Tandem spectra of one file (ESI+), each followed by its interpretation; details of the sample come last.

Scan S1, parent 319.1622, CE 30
strong (>30%): 319.1623 [C12H23N4O6+ precursor]
medium (5-30%): 70.0654 [C4H8N+] 116.0709 [C5H10NO2+] 197.8638 204.0993 [C7H14N3O4+] 301.1516 [C12H21N4O5+ (loss of H2O)]
weak (<5%): 60.0559 65.9965 70.9381 136.0575 186.0872 [C7H12N3O3+] 256.1302 [C11H18N3O4+ (loss of CH5NO2)] 274.1406 [C11H20N3O5+ (loss of CH3NO)] 304.1779
Interpretation: Ion C12H23N4O6+, likely [M+H]+ of C12H22N4O6; structure open. Retention 9.8 min.
Chance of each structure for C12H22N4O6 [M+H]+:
  Imidazolone A, NC(CCCN=C1NC(=O)C(CC(O)C(O)CO)N1)C(=O)O: 0.32
  NC1=NC(CC(O)C(O)CO)C(=O)N1CCCC(N)C(=O)O: 0.09
  N=C1NC(=O)C(CC(O)C(O)CO)N1CCCC(N)C(=O)O: 0.07
  CC1(O)NC(=NCCCC(N)C(=O)O)NC(C)(C(=O)O)C1O: 0.04
  not listed: 0.48

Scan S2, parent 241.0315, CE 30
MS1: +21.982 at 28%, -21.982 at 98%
strong (>30%): 74.0239 [C2H4NO2+] 120.0118 [C3H6NO2S+] 122.0273 [C3H8NO2S+] 151.9839 [C3H6NO2S2+ (loss of C3H7NO2)] 241.0317 [C6H13N2O4S2+ precursor]
medium (5-30%): 195.0259 [C5H11N2O2S2+ (loss of CH2O2)] 196.1703
weak (<5%): 74.0061 [C2H4NS+] 88.0396 [C3H6NO2+] 125.1411 153.9993 [C3H8NO2S2+ (loss of C3H5NO2)]
Interpretation: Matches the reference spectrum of Cystine. Formula C6H12N2O4S2, ion [M+H]+, structure NC(CSSCC(N)C(=O)O)C(=O)O. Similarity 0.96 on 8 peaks. Retention 10.0 min.

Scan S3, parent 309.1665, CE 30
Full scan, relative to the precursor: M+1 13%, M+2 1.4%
strong (>30%): 84.0810 [C5H10N+] 128.0709 [C6H10NO2+] 130.0866 [C6H12NO2+ (piece *CCCCC(N)C(=O)O)] 225.1240 [C11H17N2O3+ (loss of CH8O4)] 273.1453 [C12H21N2O5+ (loss of 2 H2O)] 291.1559 [C12H23N2O6+ (loss of H2O)] 309.1666 [C12H25N2O7+ precursor]
medium (5-30%): 81.0337 [C5H5O+] 96.0446 [C5H6NO+] 110.0603 [C6H8NO+] 147.1133 [C6H15N2O2+ (piece *NCCCCC(N)C(=O)O)] 255.1353 [C12H19N2O4+ (loss of 3 H2O)]
weak (<5%): 82.0654 [C5H8N+] 111.0445 [C6H7O2+]
Interpretation: Neutral formula C12H24N2O7 ([M+H]+); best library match fructosyl-lysine, SMILES OCC(O)C(O)C(O)C(=O)CNCCCCC(N)C(=O)O. Regioisomers cannot be ruled out by MS2. Retention 10.0 min.

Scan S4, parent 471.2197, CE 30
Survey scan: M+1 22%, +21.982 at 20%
strong (>30%): 128.0710 [C6H10NO2+] 225.1242 [C11H17N2O3+] 471.2200 [C18H35N2O12+ precursor]
medium (5-30%): 81.0336 [C5H5O+] 84.0810 [C5H10N+] 110.0606 [C6H8NO+] 130.0866 [C6H12NO2+] 147.1132 [C6H15N2O2+] 255.1360 273.1458 [C12H21N2O5+] 435.1992 [C18H31N2O10+ (loss of 2 H2O)] 453.2092 [C18H33N2O11+ (loss of H2O)]
weak (<5%): 82.0650 [C5H8N+] 96.0445 [C5H6NO+]
Interpretation: The ion is C18H35N2O12+. Retention 10.3 min.

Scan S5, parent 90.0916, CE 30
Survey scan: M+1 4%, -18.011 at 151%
strong (>30%): 53.9109 70.9344 72.0810 [C4H10N+ (loss of H2O)] 90.0920 [C4H12NO+ precursor]
Interpretation: Ion C4H12NO+, likely [M+H]+ of C4H11NO; structure open. Retention 10.7 min.
Chance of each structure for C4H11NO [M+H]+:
  Dimethylethanolamine, CN(C)CCO: 0.41
  2-(ethylamino)ethanol, CCNCCO: 0.15
  propan-2-yloxymethanamine, CC(C)OCN: 0.04
  not listed: 0.40

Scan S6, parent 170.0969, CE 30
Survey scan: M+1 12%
strong (>30%): 170.0968 [C12H12N+ precursor]
medium (5-30%): 92.0498 [C6H6N+ (loss of C6H6)]
weak (<5%): 93.0580 [C6H7N+•] 95.0493 141.0005
Interpretation: The ion is C12H12N+. Class: Benzene and substituted derivatives. Retention 11.5 min.

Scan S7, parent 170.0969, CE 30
strong (>30%): 170.0969 [C12H12N+ precursor]
medium (5-30%): 92.0497 [C6H6N+ (loss of C6H6)]
weak (<5%): 93.0576 [C6H7N+•] 95.0492 141.1451
Interpretation: The ion is C12H12N+. Retention 12.5 min.

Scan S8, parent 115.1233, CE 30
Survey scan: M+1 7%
strong (>30%): 72.0810 [C4H10N+ (loss of C2H5N)]
medium (5-30%): 55.0547 [C4H7+ (loss of C2H8N2)] 93.0082
Interpretation: The ion is C6H15N2+. Retention 14.5 min.

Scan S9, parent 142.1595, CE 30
strong (>30%): 86.0969 [C5H12N+ (loss of C4H8)] 96.0526
medium (5-30%): 57.0706 [C4H9+ (loss of C5H11N)] 138.9558
Interpretation: The ion is C9H20N+. Retention 14.9 min.

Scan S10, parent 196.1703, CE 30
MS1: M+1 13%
strong (>30%): 196.1702 [C12H22NO+ precursor]
weak (<5%): 81.0700 [C6H9+] 84.0446 [C4H6NO+] 95.0858 [C7H11+]
Interpretation: The ion is C12H22NO+. Retention 15.0 min.

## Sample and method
Species: Homo sapiens
Acquired on: Thermo Q Exactive Plus Orbitrap
This injection: material: jejunum lumen supernatant; time: time point 9; method: HILIC, positive mode; factor: Time point 9
Title: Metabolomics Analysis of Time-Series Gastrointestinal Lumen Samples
